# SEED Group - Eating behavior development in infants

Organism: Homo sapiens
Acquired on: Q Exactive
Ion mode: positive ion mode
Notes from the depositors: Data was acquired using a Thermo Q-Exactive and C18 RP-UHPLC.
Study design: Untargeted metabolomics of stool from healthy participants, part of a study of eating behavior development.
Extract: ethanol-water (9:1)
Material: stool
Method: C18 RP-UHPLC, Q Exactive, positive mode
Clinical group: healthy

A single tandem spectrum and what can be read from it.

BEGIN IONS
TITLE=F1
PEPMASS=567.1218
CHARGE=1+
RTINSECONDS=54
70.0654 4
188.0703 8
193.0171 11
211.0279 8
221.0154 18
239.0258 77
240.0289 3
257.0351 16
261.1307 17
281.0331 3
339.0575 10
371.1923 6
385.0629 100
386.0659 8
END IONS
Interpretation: Unassigned.
